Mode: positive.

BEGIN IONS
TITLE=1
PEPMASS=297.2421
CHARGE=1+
55.0545 9 C4H7+
57.0701 16 C4H9+
67.0543 40 C5H7+
69.0699 16 C5H9+
71.0855 24 C5H11+
81.0698 78 C6H9+
83.0854 20 C6H11+
85.0647 8 C5H9O+
85.1011 11 C6H13+
93.0698 11 C7H9+
95.0854 100 C7H11+
97.0647 9 C6H9O+
97.1011 14 C7H13+
99.0803 19 C6H11O+
107.0854 13 C8H11+
109.1011 61 C8H13+
113.0960 8 C7H13O+
121.1011 19 C9H13+
123.1167 26 C9H15+
135.1167 16 C10H15+
137.1323 9 C10H17+
147.1167 13 C11H15+
149.1323 10 C11H17+
237.2212 9 C16H29O+
261.2212 12 C18H29O+
279.2317 73 C18H31O2+
280.2354 8
297.2438 13 precursor
END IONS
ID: The ion is C18H33O3+. Estimated probability 1.00. Retention 415 s.

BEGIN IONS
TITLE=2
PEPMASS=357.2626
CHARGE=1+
55.0545 22 C4H7+
57.0701 9 C4H9+
67.0543 20 C5H7+
69.0699 18 C5H9+
71.0855 7 C5H11+
74.0600 7
81.0698 30 C6H9+
83.0490 15 C5H7O+
83.0854 16 C6H11+
93.0699 6 C7H9+
95.0854 51 C7H11+
97.1011 18 C7H13+
101.0597 84 C5H9O2+
102.0548 7
107.0854 5 C8H11+
109.1011 31 C8H13+
111.0440 96 C6H7O2+
111.1167 10 C8H15+
120.0654 18
121.1010 8 C9H13+
123.1167 16 C9H15+
129.0545 100 C6H9O3+
135.1167 7 C10H15+
137.1324 9 C10H17+
147.0650 50 C6H11O4+
211.2053 10 C14H27O+
321.2415 9 C20H33O3+
339.2518 8 C20H35O4+
END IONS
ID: Tentative composition C20H37O5+. Estimated probability 0.63. Retention 416 s.

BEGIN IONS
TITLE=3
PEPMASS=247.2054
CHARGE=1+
67.0543 8 C5H7+
69.0699 8 C5H9+
81.0698 16 C6H9+
93.0698 9 C7H9+
95.0855 17 C7H11+
105.0698 6 C8H9+
107.0855 11 C8H11+
109.1011 12 C8H13+
119.0854 8 C9H11+
121.1011 19 C9H13+
123.1167 8 C9H15+
124.0868 32
131.0855 10 C10H11+
133.1011 10 C10H13+
135.1167 16 C10H15+
137.1324 5 C10H17+
145.1010 9 C11H13+
147.1167 12 C11H15+
149.1323 8 C11H17+
159.1166 11 C12H15+
161.1323 9 C12H17+
163.1479 6 C12H19+
173.1324 12 C13H17+
187.1481 7 C14H19+
219.2105 6 C16H27+
229.1949 54 C17H25+
230.1983 6
247.2054 100 precursor
END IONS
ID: The ion is C17H27O+. Estimated probability 1.00. Retention 419 s.
Candidates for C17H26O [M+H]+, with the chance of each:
CC(=O)CC1(C)C2CC3(CC=C2C)C(C)CCC13 13%
CCC=CCC=CCC=CCC=CCCC(C)=O (in silico) 3%
none of these 84%

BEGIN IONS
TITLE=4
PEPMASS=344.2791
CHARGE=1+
56.0497 7 C3H6N+
57.0702 11 C4H9+
60.0446 26 C2H6NO+
67.0543 9 C5H7+
69.0699 8 C5H9+
71.0855 9 C5H11+
74.0600 27 C3H8NO+
81.0699 14 C6H9+
83.0855 10 C6H11+
85.1011 6 C6H13+
88.0392 11 C3H6NO2+
93.0699 5 C7H9+
95.0855 18 C7H11+
97.1012 8 C7H13+
102.0549 30 C4H8NO2+
105.0335 11
106.0498 100 C3H8NO3+
109.1011 14 C8H13+
120.0654 92 C4H10NO3+
123.1167 5 C9H15+
135.0440 18
144.1018 7
161.0960 11
163.0752 13
164.0787 12
240.2320 6
326.2684 5 C19H36NO3+
344.2823 4 precursor
END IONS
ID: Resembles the [M+H]+ spectrum of FA 14:1 amide of threonine (m/z 328.2482); the precursor differs by +CH4. (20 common, 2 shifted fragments) Likely C19H37NO4, observed as [M+H]+. Treat the relationship as a lead only. Retention 420 s.

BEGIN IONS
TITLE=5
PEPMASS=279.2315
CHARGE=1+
55.0181 13 C3H3O+
55.0545 11 C4H7+
57.0701 39 C4H9+
67.0543 56 C5H7+
69.0699 39 C5H9+
71.0855 35 C5H11+
79.0541 15 C6H7+
81.0698 86 C6H9+
83.0854 26 C6H11+
93.0698 29 C7H9+
95.0854 76 C7H11+
97.1011 11 C7H13+
107.0854 28 C8H11+
109.1011 46 C8H13+
121.1010 35 C9H13+
123.1166 29 C9H15+
135.1166 30 C10H15+
137.1323 14 C10H17+
141.1272 31 C9H17O+
149.0231 31
149.1322 11 C11H17+
153.1272 32 C10H17O+
169.1220 10 C10H17O2+
183.1378 73 C11H19O2+
233.2262 12 C17H29+
251.2366 11 C17H31O+
261.2210 24 C18H29O+
279.2314 100 precursor
END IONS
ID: The ion is C18H31O2+. Likely class: Fatty Acyls. Estimated probability 1.00. Retention 422 s.

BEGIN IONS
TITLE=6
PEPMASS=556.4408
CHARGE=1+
55.0545 6 C4H7+
57.0701 43 C4H9+
59.0494 98 C3H7O+
67.0542 7 C5H7+
69.0700 7 C5H9+
71.0855 37 C5H11+
73.0284 17 C3H5O2+
73.0647 6 C4H9O+
81.0698 10 C6H9+
83.0854 7 C6H11+
85.1011 29 C6H13+
87.0439 10 C4H7O2+
89.0596 100 C4H9O2+
93.0697 8 C7H9+
95.0854 10 C7H11+
97.1011 8 C7H13+
99.1167 5 C7H15+
107.0854 10 C8H11+
109.1011 9 C8H13+
115.1116 16 C7H15O+
117.0908 13 C6H13O2+
125.0959 12 C8H13O+
130.0862 6
133.0858 59 C6H13O3+
173.1534 22 C10H21O2+
177.1120 21 C8H17O4+
371.2276 10 C16H35O9+
539.4171 12
END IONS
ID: The ion is C28H62NO9+. Likely class: Organooxygen compounds. Estimated probability 1.00. Retention 423 s.

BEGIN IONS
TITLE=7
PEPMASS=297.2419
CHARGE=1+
57.0337 7 C3H5O+
57.0701 12 C4H9+
67.0543 14 C5H7+
69.0699 16 C5H9+
71.0855 16 C5H11+
81.0698 28 C6H9+
83.0854 13 C6H11+
85.1011 9 C6H13+
93.0698 9 C7H9+
95.0854 33 C7H11+
97.1011 6 C7H13+
107.0854 8 C8H11+
109.1011 17 C8H13+
121.1010 15 C9H13+
123.1166 6 C9H15+
135.1167 11 C10H15+
137.1323 5 C10H17+
153.1272 13 C10H17O+
155.1428 15 C10H19O+
169.1584 5 C11H21O+
183.1379 30 C11H19O2+
183.1741 25 C12H23O+
197.1535 19 C12H21O2+
233.2261 8 C17H29+
251.2366 100 C17H31O+
252.2399 9
261.2210 8 C18H29O+
279.2314 21 C18H31O2+
END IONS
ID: The ion is C18H33O3+. Estimated probability 1.00. Retention 426 s.

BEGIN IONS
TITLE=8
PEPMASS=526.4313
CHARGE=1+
57.0701 39 C4H9+
59.0494 8 C3H7O+
67.0543 4 C5H7+
69.0699 8 C5H9+
70.0652 4
71.0855 43 C5H11+
73.0648 6 C4H9O+
81.0698 8 C6H9+
83.0854 7 C6H11+
85.1011 25 C6H13+
87.0440 8 C4H7O2+
89.0596 100
95.0855 10 C7H11+
97.1012 9 C7H13+
107.0854 5 C8H11+
109.1011 7 C8H13+
111.1167 5 C8H15+
117.0909 7 C6H13O2+
125.0960 6 C8H13O+
130.0862 7
133.0858 64
177.1120 22
227.1275 5 C12H19O4+
227.2004 13 C14H27O2+
271.2628 5 C17H35O2+
315.2889 5
327.2009 15 C14H31O8+
509.4060 24 C27H57O8+
END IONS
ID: Likely formula C27H56O8 ([M+NH4]+, ion C27H60NO8+). Likely class: Organooxygen compounds. Estimated probability 0.95. Retention 428 s.
Candidates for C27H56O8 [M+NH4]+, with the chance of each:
CCCCCCCCCCCCCOCCOCCOCCOCCOCCOCCOCCO 30%
CC(C)CCCCCCCCCCOCCOCCOCCOCCOCCOCCOCCO 6%
none of these 64%

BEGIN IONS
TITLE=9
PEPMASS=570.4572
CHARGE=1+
57.0701 37 C4H9+
59.0494 5 C3H7O+
69.0700 5 C5H9+
71.0855 40 C5H11+
73.0648 6 C4H9O+
81.0699 4
83.0854 5 C6H11+
85.1011 27 C6H13+
87.0440 46 C4H7O2+
89.0596 100 C4H9O2+
95.0854 4
97.1011 5 C7H13+
99.1168 4 C7H15+
107.0855 3
111.1168 4
113.1323 4
117.0909 6 C6H13O2+
130.0862 6
133.0858 62 C6H13O3+
177.1120 23 C8H17O4+
221.1381 4 C10H21O5+
227.2004 7 C14H27O2+
271.2631 5 C17H35O2+
283.1749 3
315.2894 5
371.2273 9 C16H35O9+
553.4318 16 C29H61O9+
570.4517 4 precursor
END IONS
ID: The ion is C29H64NO9+. Likely class: Organooxygen compounds. Estimated probability 1.00. Retention 429 s.

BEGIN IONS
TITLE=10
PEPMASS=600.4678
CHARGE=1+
57.0701 15 C4H9+
59.0494 10 C3H7O+
69.0700 3
71.0855 19 C5H11+
73.0647 3
81.0698 4
83.0855 3
85.1011 9 C6H13+
87.0440 8 C4H7O2+
89.0596 100 C4H9O2+
95.0855 4 C7H11+
101.0596 3
107.0703 3
109.1010 3
117.0909 5 C6H13O2+
130.0861 5
131.0702 3
133.0858 71 C6H13O3+
177.1120 24 C8H17O4+
221.1385 4 C10H21O5+
233.0782 25
327.2016 3
381.0939 15
415.2531 24 C18H39O10+
416.2551 3
479.1674 6
583.4488 3
600.4666 3 precursor
END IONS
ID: The ion is C30H66NO10+. Estimated probability 1.00. Retention 429 s.

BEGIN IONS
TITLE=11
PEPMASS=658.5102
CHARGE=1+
57.0701 37 C4H9+
59.0493 4 C3H7O+
69.0699 5 C5H9+
71.0855 40 C5H11+
73.0648 6 C4H9O+
83.0855 4
85.1011 29 C6H13+
87.0440 12 C4H7O2+
89.0596 100 C4H9O2+
97.1011 4 C7H13+
99.1168 4 C7H15+
103.0389 5 C4H7O3+
107.0702 2
111.1168 4 C8H15+
113.1323 4
117.0909 9 C6H13O2+
130.0862 5
131.0701 3
133.0858 66 C6H13O3+
175.0965 3
177.1120 23 C8H17O4+
221.1381 5 C10H21O5+
271.2629 4
283.1747 3
315.2887 4 C19H39O3+
459.2796 4
641.4836 10 C33H69O11+
658.5067 7 precursor
END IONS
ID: The ion is C33H72NO11+. Likely class: Organooxygen compounds. Estimated probability 1.00. Retention 430 s.

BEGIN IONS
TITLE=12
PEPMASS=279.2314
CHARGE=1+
55.0181 14 C3H3O+
55.0545 16 C4H7+
57.0701 36 C4H9+
67.0543 69 C5H7+
69.0699 48 C5H9+
71.0855 16 C5H11+
79.0541 22 C6H7+
81.0698 98 C6H9+
83.0854 42 C6H11+
93.0698 43 C7H9+
95.0854 100 C7H11+
97.1011 18 C7H13+
107.0854 42 C8H11+
109.1011 64 C8H13+
121.1010 64 C9H13+
123.1167 34 C9H15+
135.1167 53 C10H15+
137.1324 19 C10H17+
149.0231 30
149.1323 23 C11H17+
151.1479 11 C11H19+
153.1272 31 C10H17O+
167.1428 14 C11H19O+
169.1221 32 C10H17O2+
233.2261 39 C17H29+
243.2104 18 C18H27+
261.2210 28 C18H29O+
279.2317 77 precursor
END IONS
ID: The ion is C18H31O2+. Likely class: Fatty Acyls. Estimated probability 1.00. Retention 433 s.

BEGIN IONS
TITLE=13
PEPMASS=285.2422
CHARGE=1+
55.0545 16 C4H7+
57.0337 15 C3H5O+
57.0701 56 C4H9+
60.0810 11
67.0543 33 C5H7+
69.0699 48 C5H9+
71.0855 44 C5H11+
74.0600 52
81.0698 76 C6H9+
83.0854 48 C6H11+
85.1011 28 C6H13+
95.0854 100 C7H11+
97.1011 37 C7H13+
109.1011 68 C8H13+
111.1168 20 C8H15+
121.1010 13 C9H13+
123.1167 31 C9H15+
133.1010 11 C10H13+
135.0439 26
135.1166 13 C10H15+
137.1323 17 C10H17+
147.1167 12 C11H15+
161.1321 11
221.2261 18 C16H29+
231.2105 33 C17H27+
243.2509 49
249.2211 29 C17H29O+
285.2425 93 precursor
END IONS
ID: The ion is C17H33O3+. Estimated probability 1.00. Retention 434 s.
Candidates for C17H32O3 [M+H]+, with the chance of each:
3-dodecyl-4-hydroxy-5-methyloxolan-2-one, CCCCCCCCCCCCC1C(=O)OC(C)C1O 20%
CCCCCCCCCCCC1CC(O)C(C)C(=O)O1 (in silico) 5%
none of these 75%

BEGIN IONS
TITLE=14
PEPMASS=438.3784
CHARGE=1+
57.0701 61 C4H9+
67.0543 8 C5H7+
69.0699 11 C5H9+
71.0855 66 C5H11+
81.0698 13 C6H9+
83.0855 9 C6H11+
85.1011 49 C6H13+
87.0440 19 C4H7O2+
89.0596 100
93.0698 6 C7H9+
95.0854 15 C7H11+
97.1011 8 C7H13+
99.1167 6 C7H15+
101.0596 7 C5H9O2+
103.0389 17 C4H7O3+
107.0854 7 C8H11+
109.1011 11 C8H13+
111.1167 6 C8H15+
121.1010 8 C9H13+
130.0862 5
133.0858 68
135.0439 5
135.1166 8 C10H15+
151.0965 6 C6H15O4+
177.1120 14
239.1486 46 C10H23O6+
421.3526 50 C23H49O6+
422.3560 9
END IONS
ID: Likely formula C23H48O6 ([M+NH4]+, ion C23H52NO6+). Estimated probability 0.96. Retention 435 s.
Candidates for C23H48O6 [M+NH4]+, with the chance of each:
2-[2-[2-[2-(2-tridecoxyethoxy)ethoxy]ethoxy]ethoxy]ethanol, CCCCCCCCCCCCCOCCOCCOCCOCCOCCO 30%
none of these 70%

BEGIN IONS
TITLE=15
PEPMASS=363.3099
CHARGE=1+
57.0338 4
57.0701 71 C4H9+
59.0494 50 C3H7O+
67.0543 2
69.0699 4
71.0855 100 C5H11+
72.0889 3
81.0699 4 C6H9+
83.0855 4
85.1011 10 C6H13+
89.0596 17
93.0698 2
95.0855 5 C7H11+
97.1012 3
107.0853 2
109.1011 4 C8H13+
113.1324 3
117.0909 13 C6H13O2+
119.0853 2
120.0807 4
121.1012 2
133.0859 6
151.0965 3
166.0861 4
171.1741 6 C11H23O+
195.1226 5 C8H19O5+
229.2160 6 C14H29O2+
241.2160 3
END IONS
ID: Likely formula C20H42O5 ([M+H]+, ion C20H43O5+). Likely class: Organooxygen compounds. Estimated probability 0.97. Retention 435 s.
Candidates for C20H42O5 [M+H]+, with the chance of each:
CCCCC(CC)COCC(C)OCC(C)OCC(C)OCC(C)O 17%
CCCCCCCCOCC(C)OCC(C)OCC(C)OCC(C)O 14%
3,6,9,12-Tetraoxatetracosan-1-ol, CCCCCCCCCCCCOCCOCCOCCOCCO 7%
2-[2-[2-(2-octoxypropoxy)propoxy]propoxy]propan-1-ol, CCCCCCCCOC(C)COC(C)COC(C)COC(C)CO 4%
CCCCC(CC)COC(C)COC(C)COC(C)COC(C)CO 3%
none of these 55%

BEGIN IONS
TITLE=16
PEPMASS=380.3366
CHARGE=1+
57.0701 71 C4H9+
59.0494 39 C3H7O+
67.0543 7 C5H7+
69.0699 7 C5H9+
71.0855 100 C5H11+
72.0808 5
81.0698 11 C6H9+
83.0854 9 C6H11+
85.1011 44 C6H13+
89.0596 32
93.0698 6 C7H9+
95.0855 11 C7H11+
97.1012 5 C7H13+
99.1168 5 C7H15+
107.0702 5 C4H11O3+
107.0855 5 C8H11+
109.1012 7 C8H13+
117.0909 14 C6H13O2+
121.1011 5 C9H13+
133.0859 12
133.1008 5 C10H13+
135.1166 5 C10H15+
171.1741 7 C11H23O+
195.1227 20 C8H19O5+
199.2056 5 C13H27O+
229.2161 8
257.2472 4
363.3109 20 C20H43O5+
END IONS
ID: Likely formula C20H42O5 ([M+NH4]+, ion C20H46NO5+). Likely class: Organooxygen compounds. Estimated probability 0.93. Retention 436 s.

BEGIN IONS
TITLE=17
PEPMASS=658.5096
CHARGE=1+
57.0701 35 C4H9+
59.0494 4
69.0699 4
71.0855 38 C5H11+
73.0284 7 C3H5O2+
73.0648 7 C4H9O+
83.0854 3
85.1011 26 C6H13+
87.0440 11 C4H7O2+
89.0596 100 C4H9O2+
97.1011 4 C7H13+
99.1167 5 C7H15+
107.0703 3
111.1167 3
113.1324 4
117.0909 8 C6H13O2+
130.0862 7
131.0703 4
133.0858 67 C6H13O3+
177.1120 23 C8H17O4+
183.2105 3
221.1381 5 C10H21O5+
271.2626 4
283.1750 3
315.2888 4 C19H39O3+
459.2802 6 C20H43O11+
641.4843 7 C33H69O11+
658.5179 7
END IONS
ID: The ion is C33H72NO11+. Likely class: Organooxygen compounds. Estimated probability 1.00. Retention 441 s.

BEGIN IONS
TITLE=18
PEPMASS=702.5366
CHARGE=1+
57.0701 34 C4H9+
59.0493 6 C3H7O+
69.0699 5 C5H9+
71.0855 41 C5H11+
73.0284 7 C3H5O2+
73.0648 8 C4H9O+
83.0854 4
85.1011 23 C6H13+
87.0440 13 C4H7O2+
89.0596 100 C4H9O2+
97.1010 5 C7H13+
99.1168 5 C7H15+
111.1167 3
113.1322 4 C8H17+
117.0909 10 C6H13O2+
130.0862 7
131.0702 4 C6H11O3+
133.0858 66 C6H13O3+
175.0965 3
177.1120 26 C8H17O4+
183.2106 4 C13H27+
221.1380 5 C10H21O5+
271.2628 4
283.1751 3
283.2630 6 C18H35O2+
315.2890 4
503.3059 4 C22H47O12+
685.5112 5 C35H73O12+
END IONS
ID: Likely formula C35H72O12 ([M+NH4]+, ion C35H76NO12+). Likely class: Organooxygen compounds. Estimated probability 0.95. Retention 442 s.
Candidates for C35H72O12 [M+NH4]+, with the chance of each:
CCCCCCCCCCCCCOCCOCCOCCOCCOCCOCCOCCOCCOCCOCCOCCO 30%
CC(C)CCCCCCCCCCOCCOCCOCCOCCOCCOCCOCCOCCOCCOCCOCCO 8%
none of these 62%

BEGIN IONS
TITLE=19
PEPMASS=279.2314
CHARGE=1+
55.0545 18 C4H7+
57.0701 41 C4H9+
67.0543 60 C5H7+
69.0699 51 C5H9+
71.0855 21 C5H11+
79.0542 21 C6H7+
81.0698 99 C6H9+
83.0854 42 C6H11+
93.0698 54 C7H9+
95.0854 100 C7H11+
97.1011 22 C7H13+
107.0854 49 C8H11+
109.1011 50 C8H13+
121.1011 88 C9H13+
123.1167 26 C9H15+
135.1167 67 C10H15+
137.1324 19 C10H17+
149.0231 85
149.0959 17 C10H13O+
149.1323 23 C11H17+
151.1480 14 C11H19+
153.1272 22 C10H17O+
183.1379 22 C11H19O2+
233.2262 49 C17H29+
243.2104 23 C18H27+
251.2366 25 C17H31O+
261.2212 33 C18H29O+
279.2318 65 precursor
END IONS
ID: The ion is C18H31O2+. Likely class: Fatty Acyls. Estimated probability 1.00. Retention 444 s.

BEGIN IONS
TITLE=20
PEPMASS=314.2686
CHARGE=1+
55.0545 1 C4H7+
57.0702 16 C4H9+
67.0544 4 C5H7+
69.0700 4 C5H9+
71.0856 15 C5H11+
76.0393 100 C2H6NO2+
77.0426 1
81.0699 7 C6H9+
83.0855 6 C6H11+
85.1011 9 C6H13+
95.0855 12 C7H11+
97.1012 4 C7H13+
109.1012 6 C8H13+
111.1169 1
123.1168 3 C9H15+
137.1324 2
149.0596 3
239.2368 6
314.2690 2 precursor
END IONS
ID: [M+H]+ of N-palmitoylglycine (C18H35NO3); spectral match. CCCCCCCCCCCCCCCC(=O)NCC(=O)O Chain, branch and double-bond positions are not determined. Belongs to Organic acids and derivatives / Carboxylic acids and derivatives. Retention 448 s.

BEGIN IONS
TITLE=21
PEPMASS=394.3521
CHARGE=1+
57.0701 43 C4H9+
67.0543 8 C5H7+
69.0699 8 C5H9+
71.0855 46 C5H11+
81.0699 12 C6H9+
83.0855 7 C6H11+
85.0648 12 C5H9O+
85.1011 31 C6H13+
87.0440 5 C4H7O2+
89.0596 100
90.0630 6
93.0698 5 C7H9+
95.0855 12 C7H11+
97.1012 8 C7H13+
107.0702 9 C4H11O3+
107.0854 5 C8H11+
109.1012 8 C8H13+
121.1012 6 C9H13+
125.0960 6 C8H13O+
130.0863 5
133.0858 48
151.0964 8 C6H15O4+
177.1121 12
195.1227 87 C8H19O5+
196.1261 5
235.2054 5
377.3275 38
378.3292 7
END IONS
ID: Likely formula C21H44O5 ([M+NH4]+, ion C21H48NO5+). Likely class: Organooxygen compounds. Estimated probability 0.97. Retention 449 s.
Candidates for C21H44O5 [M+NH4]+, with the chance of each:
2-[2-[2-(2-tridecoxyethoxy)ethoxy]ethoxy]ethanol, CCCCCCCCCCCCCOCCOCCOCCOCCO 30%
2-[2-[2-[2-(11-methyldodecoxy)ethoxy]ethoxy]ethoxy]ethanol, CC(C)CCCCCCCCCCOCCOCCOCCOCCO 5%
none of these 65%

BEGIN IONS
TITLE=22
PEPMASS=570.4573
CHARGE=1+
57.0702 30 C4H9+
59.0494 22 C3H7O+
69.0700 3
71.0856 30 C5H11+
73.0648 6 C4H9O+
83.0855 3
85.1011 21 C6H13+
87.0440 7 C4H7O2+
89.0596 100 C4H9O2+
97.1012 4
99.1167 3
107.0702 3
111.1168 2
113.1324 3
115.1116 4
117.0909 7 C6H13O2+
130.0862 6
133.0858 65 C6H13O3+
173.1535 5 C10H21O2+
177.1120 24 C8H17O4+
183.2106 3
221.1380 4
283.1755 3
327.2003 3
371.2271 18 C16H35O9+
491.2875 13
553.4315 9 C29H61O9+
570.4559 3 precursor
END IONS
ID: The ion is C29H64NO9+. Likely class: Organooxygen compounds. Estimated probability 1.00. Retention 451 s.

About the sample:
Source given for the study: built environment
Instrument: Q Exactive
Surface location: stair_handrail
Method: C18 positive ESI Q Exactive Plus
Extract: 50% ethanol
Material: metal surface swab
Setting: office building
Data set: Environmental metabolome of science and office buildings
